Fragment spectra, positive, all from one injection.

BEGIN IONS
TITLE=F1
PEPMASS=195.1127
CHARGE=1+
58.0656 27 C3H8N+
73.0286 11 C3H5O2+
76.0394 8 C2H6NO2+
89.0597 100
91.0542 9 C7H7+
107.0702 6
108.0808 16 C7H10N+ (C3H5NO2 lost)
131.0856 8
132.0802 6 C9H10N+ (CH5NO2 lost)
133.0859 25
134.0966 10 C9H12N+ (CH3NO2 lost)
135.0440 20 C8H7O2+ (C2H8N2 lost)
135.0909 8 C8H11N2+ (C2H4O2 lost)
149.1069 5 C9H13N2+ (CH2O2 lost)
150.0914 10 C9H12NO+ (CH3NO lost)
151.0965 5
160.0756 9 C10H10NO+ (H2O + NH3 lost)
168.1018 14 C9H14NO2+ (HCN lost)
177.1020 24 C10H13N2O+ (H2O lost)
178.0322 4
178.0863 9 C10H12NO2+ (NH3 lost)
195.1118 93 C10H15N2O2+ (precursor)
END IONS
The ion is C10H15N2O2+. Estimated probability 0.99. Observed at 97 s.

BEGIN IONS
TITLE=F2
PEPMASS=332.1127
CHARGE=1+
70.0654 7 C4H8N+
72.0810 8 C4H10N+
74.0238 12 C2H4NO2+
86.0965 9 C5H12N+
116.0705 6 C5H10NO2+
171.0804 18 C12H11O+
173.1284 24
195.0803 14 C14H11O+
199.0751 6 C13H11O2+
201.1235 7
213.0909 7 C14H13O2+
222.0913 7 C15H12NO+
223.0753 18 C15H11O2+
228.0654 18 C13H10NO3+
240.1015 8 C15H14NO2+ (C2H4O4 lost)
244.0966 9 C14H14NO3+ (C3H4O3 lost)
269.0802 13 C16H13O4+ (CH5NO2 lost)
274.0706 51 C14H12NO5+ (C3H6O lost)
286.1068 100 C16H16NO4+ (CH2O2 lost)
287.1105 8
290.1018 8 C15H16NO5+ (C2H2O lost)
332.1122 73 C17H18NO6+ (precursor)
END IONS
Best ion formula, uncertain: C17H18NO6+. Estimated probability 0.90. Observed at 97 s.

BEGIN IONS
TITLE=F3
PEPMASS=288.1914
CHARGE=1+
72.0810 34 C4H10N+
86.0965 29 C5H12N+
129.1021 100 C6H13N2O+
132.1018 14 C6H14NO2+
140.0704 5
143.1178 16 C7H15N2O+
157.0972 22
END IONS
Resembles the [M+H]+ spectrum of ValylIsoleucine (CCC(C)C(NC(=O)C(N)C(C)C)C(=O)O, m/z 231.1703); the precursor differs by +C2H3NO. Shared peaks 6, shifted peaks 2. Ion C13H26N3O4+, neutral C13H25N3O4. The link is tentative. Observed at 97 s.

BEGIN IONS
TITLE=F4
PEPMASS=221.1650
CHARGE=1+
72.0810 41 C4H10N+
86.0965 19 C5H12N+
91.0541 5 C7H7+
105.0699 20 C8H9+
133.0647 20 C9H9O+ (C4H12N2 lost)
177.1385 14 C11H17N2+ (C2H4O lost)
204.1383 100 C13H18NO+ (NH3 lost)
205.1325 25 C12H17N2O+ (CH4 lost)
221.1649 56 C13H21N2O+ (precursor)
END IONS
C13H21N2O+; most likely C13H20N2O as [M+H]+. No structure assigned. Estimated probability 0.95. Observed at 97 s.

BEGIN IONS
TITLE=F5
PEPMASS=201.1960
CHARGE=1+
81.0700 18 C6H9+
86.0964 100 C5H12N+
99.0803 6 C6H11O+
103.1229 11 C5H15N2+ (C6H10O lost)
128.1069 5 C7H14NO+ (C4H11N lost)
184.1695 42 C11H22NO+ (NH3 lost)
201.1960 78 C11H25N2O+ (precursor)
END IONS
[M+H]+ of C11H24N2O; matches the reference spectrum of CCCCCC(=O)NCCCCCN. Observed at 102 s.

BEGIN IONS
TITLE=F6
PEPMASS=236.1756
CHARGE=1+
83.0856 3 C6H11+
111.0916 58 C6H11N2+
126.0912 3 C7H12NO+
163.1229 5 C10H15N2+ (C3H7NO lost)
236.1758 100 C13H22N3O+ (precursor)
END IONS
The ion is C13H22N3O+. Estimated probability 0.99. Observed at 103 s.

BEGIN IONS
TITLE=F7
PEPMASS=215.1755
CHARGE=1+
72.0446 4 C3H6NO+
86.0964 47 C5H12N+
128.1069 47 C7H14NO+ (C4H9NO lost)
141.0480 6
145.1335 100 C7H17N2O+ (C4H6O lost)
156.1383 12 C9H18NO+ (C2H5NO lost)
173.1647 11 C9H21N2O+ (C2H2O lost)
215.1752 21 C11H23N2O2+ (precursor)
END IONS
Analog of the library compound (CCC(=O)NCCCCCNC(C)=O); mass difference +14.0157, +CH2. 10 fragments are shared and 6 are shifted. That gives C11H22N2O2 ([M+H]+). Most simply one more CH2 (methylated form or homolog), position undetermined. Observed at 103 s.

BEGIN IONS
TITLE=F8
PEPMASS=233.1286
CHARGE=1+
56.0499 6 C3H6N+
70.0654 5 C4H8N+
102.0549 13 C4H8NO2+
118.0650 6 C8H8N+
120.0443 6 C7H6NO+
120.0807 8 C8H10N+
138.0913 7 C8H12NO+ (C5H5NO lost)
142.0862 5 C7H12NO2+ (C6H5N lost)
144.0807 22 C10H10N+ (C3H7NO2 lost)
170.0965 6 C12H12N+ (CH5NO2 lost)
170.1177 15
172.1120 28 C12H14N+ (CH3NO2 lost)
186.0916 7 C12H12NO+ (CH5NO lost)
186.1125 10
187.1230 65 C12H15N2+ (CH2O2 lost)
188.1072 7 C12H14NO+ (CH3NO lost)
188.1277 9
189.1385 7 C12H17N2+ (CO2 lost)
198.0913 6 C13H12NO+ (H2O + NH3 lost)
216.1020 81 C13H14NO2+ (NH3 lost)
217.1054 5
233.1283 100 C13H17N2O2+ (precursor)
END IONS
The ion is C13H17N2O2+. Estimated probability 0.99. Observed at 104 s.

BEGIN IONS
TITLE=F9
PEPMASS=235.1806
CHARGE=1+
86.0965 100 C5H12N+
103.1230 10 C5H15N2+
105.0699 25 C8H9+
133.0647 17 C9H9O+
218.1541 37 C14H20NO+ (NH3 lost)
235.1805 100 C14H23N2O+ (precursor)
END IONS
C14H23N2O+; most likely C14H22N2O as [M+H]+. No structure assigned. Estimated probability 0.97. Observed at 109 s.
Candidates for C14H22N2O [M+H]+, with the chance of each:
0.13 N-(5-aminopentyl)-3-phenylpropanamide, NCCCCCNC(=O)CCc1ccccc1 (in silico)
0.04 N-(5-aminopentyl)-2-(4-methylphenyl)acetamide, Cc1ccc(CC(=O)NCCCCCN)cc1
0.83 none of these

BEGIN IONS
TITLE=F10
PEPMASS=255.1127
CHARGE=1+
130.0650 2 C9H8N+
156.0809 3 C11H10N+ (C4H5NO2 lost)
168.0808 12 C12H10N+ (C3H5NO2 lost)
181.0760 24 C12H9N2+ (C3H6O2 lost)
182.0965 7 C13H12N+ (C2H3NO2 lost)
183.0916 26 C12H11N2+ (C3H4O2 lost)
194.0968 3 C14H12N+ (CH3NO2 lost)
209.1073 24 C14H13N2+ (CH2O2 lost)
210.1118 2
211.1229 55 C14H15N2+ (CO2 lost)
212.1265 4
255.1125 100 C15H15N2O2+ (precursor)
END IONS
C15H15N2O2+; most likely C15H14N2O2 as [M+H]+. No structure assigned. Estimated probability 0.81. Observed at 110 s.

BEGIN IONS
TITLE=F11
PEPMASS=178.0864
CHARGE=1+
73.0286 6 C3H5O2+
118.0650 4 C8H8N+ (C2H4O2 lost)
132.0444 9 C8H6NO+ (C2H6O lost)
132.0807 20 C9H10N+ (CH2O2 lost)
160.0757 100 C10H10NO+ (H2O lost)
161.0793 6
178.0862 15 C10H12NO2+ (precursor)
END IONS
C10H12NO2+; most likely C10H11NO2 as [M+H]+. No structure assigned. Estimated probability 0.89. Observed at 110 s.
Candidates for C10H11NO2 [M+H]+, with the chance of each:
0.09 3-(2-hydroxyethyl)-1,3-dihydroindol-2-one, O=C1Nc2ccccc2C1CCO
0.08 3-hydroxy-1,3,4,5-tetrahydro-1-benzazepin-2-one, O=C1Nc2ccccc2CCC1O
0.04 3a-Hydroxyfuroindoline, OC12CCOC1Nc1ccccc12
0.03 CC1c2ccccc2NC(=O)C1O (in silico)
0.76 none of these

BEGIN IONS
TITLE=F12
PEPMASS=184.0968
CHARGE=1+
84.9597 6
96.0807 4 C6H10N+ (C3H4O3 lost)
110.0600 12 C6H8NO+ (C3H6O2 lost)
122.0964 4 C8H12N+ (CH2O3 lost)
124.0757 100 C7H10NO+ (C2H4O2 lost)
132.0626 9
138.0913 28 C8H12NO+ (CH2O2 lost)
166.0862 28 C9H12NO2+ (H2O lost)
184.0968 62 C9H14NO3+ (precursor)
END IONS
C9H14NO3+; most likely C9H13NO3 as [M+H]+. No structure assigned. Estimated probability 0.91. Observed at 110 s.
Candidates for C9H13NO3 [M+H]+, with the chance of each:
0.07 CC1(C)OC(=O)C2C(=O)NCCC21
0.04 O=C(O)CC12CCCN1C(=O)CC2 (in silico)
0.89 none of these

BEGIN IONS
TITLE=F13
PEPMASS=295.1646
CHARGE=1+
55.0547 3 C4H7+
70.0654 3 C4H8N+
72.0810 3 C4H10N+
84.0809 6 C5H10N+
86.0965 10 C5H12N+
108.0807 18 C7H10N+
110.0602 4 C6H8NO+
120.0810 3 C8H10N+
123.0555 3 C6H7N2O+
127.0322 3
128.0404 2
129.1019 3 C6H13N2O+
136.0757 14 C8H10NO+
140.0709 3 C7H10NO2+
150.0913 2 C9H12NO+
168.1019 12 C9H14NO2+
180.1015 3 C10H14NO2+
194.0811 3 C10H12NO3+
195.1133 2 C10H15N2O2+
217.1347 2
277.1543 10 C15H21N2O3+ (H2O lost)
295.1649 100 C15H23N2O4+ (precursor)
END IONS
The ion is C15H23N2O4+. Estimated probability 0.96. Observed at 111 s.

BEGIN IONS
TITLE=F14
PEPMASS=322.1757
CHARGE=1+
70.0655 8 C4H8N+
72.0811 35 C4H10N+
84.0809 9 C5H10N+
86.0965 14 C5H12N+
108.0807 17 C7H10N+
110.0964 8 C7H12N+
116.0705 5 C5H10NO2+
120.0808 39 C8H10N+
124.0757 79 C7H10NO+
127.0324 9
128.0407 5
128.0705 6 C6H10NO2+
129.1022 100 C6H13N2O+
136.0758 8 C8H10NO+
150.0543 4 C8H8NO2+
154.0862 5 C8H12NO2+
157.0972 19 C7H13N2O2+
164.0706 5 C9H10NO2+
166.0863 32 C9H12NO2+
168.1021 21 C9H14NO2+
180.1013 4 C10H14NO2+
194.1179 8 C11H16NO2+
END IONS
C16H24N3O4+; most likely C16H23N3O4 as [M+H]+. No structure assigned. Estimated probability 0.96. Observed at 112 s.

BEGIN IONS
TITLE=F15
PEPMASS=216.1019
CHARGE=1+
129.0698 12 C10H9+ (C3H5NO2 lost)
141.0480 4
142.0651 6 C10H8N+ (C3H6O2 lost)
143.0855 61 C11H11+ (C2H3NO2 lost)
153.0698 7 C12H9+ (CH5NO2 lost)
170.0964 98 C12H12N+ (CH2O2 lost)
171.1004 6
188.1069 7 C12H14NO+ (CO lost)
216.1019 100 C13H14NO2+ (precursor)
END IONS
C13H14NO2+; most likely C13H13NO2 as [M+H]+. No structure assigned. Estimated probability 0.86. Observed at 112 s.

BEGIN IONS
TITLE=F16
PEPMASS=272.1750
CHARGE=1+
130.0651 8 C9H8N+
132.0807 5 C9H10N+
141.1022 9 C7H13N2O+
144.0806 5 C10H10N+
185.1072 16 C12H13N2+ (C4H9NO lost)
199.1228 43 C13H15N2+ (C3H7NO lost)
227.1543 47 C15H19N2+ (CH3NO lost)
237.1383 14 C16H17N2+ (H2O + NH3 lost)
255.1489 100 C16H19N2O+ (NH3 lost)
256.1523 9
272.1751 56 C16H22N3O+ (precursor)
END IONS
The ion is C16H22N3O+. Estimated probability 0.96. Observed at 117 s.

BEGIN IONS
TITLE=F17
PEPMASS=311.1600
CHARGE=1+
55.0546 4 C4H7+
70.0654 8 C4H8N+
72.0810 6 C4H10N+
73.0286 19 C3H5O2+
83.0856 4 C6H11+
84.0808 15 C5H10N+
86.0964 14 C5H12N+
89.0597 25 C4H9O2+
114.0550 6 C5H8NO2+
116.0706 4 C5H10NO2+
120.0807 8 C8H10N+
126.0911 7 C7H12NO+
127.0322 7
128.0704 5 C6H10NO2+
129.1025 4 C6H13N2O+
133.0858 11 C6H13O3+
136.0755 4 C8H10NO+
140.0705 16 C7H10NO2+
166.0863 4 C9H12NO2+
200.0923 4 C9H14NO4+
265.1541 41 C14H21N2O3+ (CH2O2 lost)
311.1601 100 C15H23N2O5+ (precursor)
END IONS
C15H23N2O5+; most likely C15H22N2O5 as [M+H]+. No structure assigned. Estimated probability 0.79. Observed at 117 s.

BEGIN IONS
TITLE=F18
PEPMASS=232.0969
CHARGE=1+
56.0499 22 C3H6N+
72.0810 5
84.0808 6 C5H10N+
86.0965 6
100.0756 6 C5H10NO+
102.0549 47 C4H8NO2+
110.0601 8 C6H8NO+
121.0284 7 C7H5O2+
138.0549 100 C7H8NO2+ (C6H6O lost)
140.1069 13
142.0863 20
158.0601 6 C10H8NO+ (C3H6O2 lost)
159.0804 10 C11H11O+ (C2H3NO2 lost)
172.0780 6
186.0914 42 C12H12NO+ (CH2O2 lost)
186.1124 42
188.0916 7
196.1694 6
213.1021 6
214.0872 23 C13H12NO2+ (H2O lost)
215.0701 11 C13H11O3+ (NH3 lost)
232.0968 72 C13H14NO3+ (precursor)
END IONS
The ion is C13H14NO3+. Estimated probability 0.95. Observed at 120 s.

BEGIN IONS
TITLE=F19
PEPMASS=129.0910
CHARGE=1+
55.0183 5 C3H3O+ (C4H10O lost)
55.0547 58 C4H7+ (C3H6O2 lost)
69.0702 73 C5H9+ (C2H4O2 lost)
82.0652 13
83.0856 100 C6H11+ (CH2O2 lost)
87.0805 25 C5H11O+ (C2H2O lost)
111.0804 12 C7H11O+ (H2O lost)
129.0909 10 C7H13O2+ (precursor)
END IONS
C7H13O2+; most likely C7H12O2 as [M+H]+. No structure assigned. Class: Lactones. Estimated probability 0.93. Observed at 121 s.
Candidates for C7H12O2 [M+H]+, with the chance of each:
0.04 CCC1CCCC(=O)O1
0.04 4-butan-2-yloxetan-2-one, CCC(C)C1CC(=O)O1
0.04 CC1CCC(=O)OC1C
0.88 none of these

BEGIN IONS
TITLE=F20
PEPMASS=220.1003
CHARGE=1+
56.0499 25 C3H6N+
61.0110 6 C2H5S+
71.0494 17 C4H7O+
102.0550 7 C4H8NO2+
104.0528 100 C4H10NS+
126.0913 13 C7H12NO+ (C2H6O2S lost)
133.0317 43 C5H9O2S+ (C4H9NO lost)
150.0583 99 C5H12NO2S+ (C4H6O lost)
172.0968 36 C8H14NO3+ (CH4S lost)
174.0945 7 C8H16NOS+ (CH2O2 lost)
END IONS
Neutral formula C9H17NO3S ([M+H]+); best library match Met-C4:0, SMILES OC(=O)C(CCSC)NC(=O)CCC. Observed at 121 s.

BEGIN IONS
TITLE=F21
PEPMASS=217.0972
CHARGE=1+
171.0916 20 C11H11N2+ (CH2O2 lost)
199.0865 100 C12H11N2O+ (H2O lost)
200.0898 7
217.0971 35 C12H13N2O2+ (precursor)
END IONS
C12H13N2O2+; most likely C12H12N2O2 as [M+H]+. No structure assigned. Estimated probability 0.89. Observed at 122 s.

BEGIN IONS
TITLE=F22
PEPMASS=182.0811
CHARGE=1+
113.9637 19
131.9742 8
136.0757 86 C8H10NO+ (CH2O2 lost)
159.9693 4
164.0706 100 C9H10NO2+ (H2O lost)
165.0741 5
END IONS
C9H12NO3+; most likely C9H11NO3 as [M+H]+. No structure assigned. Estimated probability 0.90. Observed at 122 s.

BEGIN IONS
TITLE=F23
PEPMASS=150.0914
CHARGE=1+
56.0499 9 C3H6N+ (C6H6O lost)
91.0542 18 C7H7+ (C2H5NO lost)
104.0528 11
105.0699 100 C8H9+ (CH3NO lost)
106.0732 5
128.0191 6
133.0317 8
133.0647 6 C9H9O+ (NH3 lost)
150.0913 6 C9H12NO+ (precursor)
END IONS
The ion is C9H12NO+. Class: Benzene and substituted derivatives. Estimated probability 1.00. Observed at 123 s.

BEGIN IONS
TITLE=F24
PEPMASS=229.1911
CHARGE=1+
57.0703 4
86.0964 41 C5H12N+
128.1069 45 C7H14NO+
145.1334 100 C7H17N2O+ (C5H8O lost)
170.1538 9 C10H20NO+ (C2H5NO lost)
187.1803 8 C10H23N2O+ (C2H2O lost)
229.1909 23 C12H25N2O2+ (precursor)
END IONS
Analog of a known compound (CCC(=O)NCCCCCNC(C)=O); mass difference +28.0313, +C2H4. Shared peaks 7, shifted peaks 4. Formula C12H24N2O2, [M+H]+. Observed at 125 s.

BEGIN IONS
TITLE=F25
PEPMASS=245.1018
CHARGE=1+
57.0703 13 C4H9+
59.0496 5 C3H7O+
85.0649 12 C5H9O+
86.0964 6
87.0441 21 C4H7O2+
95.0491 5 C6H7O+
97.0284 5 C5H5O2+
113.0596 8 C6H9O2+
115.0389 100 C5H7O3+
130.0500 4
144.0807 9
148.0605 4
163.1116 6
172.0757 5
181.0860 6 C10H13O3+ (CH2O2 + H2O lost)
191.1066 5
209.0808 22 C11H13O4+ (2 H2O lost)
227.0917 8 C11H15O5+ (H2O lost)
228.1392 5
231.1126 5
245.0997 6 C11H17O6+ (precursor)
END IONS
Best ion formula, uncertain: C11H17O6+. Another ion of the same compound would help confirm this. Estimated probability 0.62. Observed at 126 s.

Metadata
Source given for the study: environmental samples
Mass spectrometer: Q Exactive
Preparation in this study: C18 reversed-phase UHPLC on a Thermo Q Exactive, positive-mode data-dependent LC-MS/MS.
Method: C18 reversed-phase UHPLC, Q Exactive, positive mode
Title: EMP 500 Metabolomics
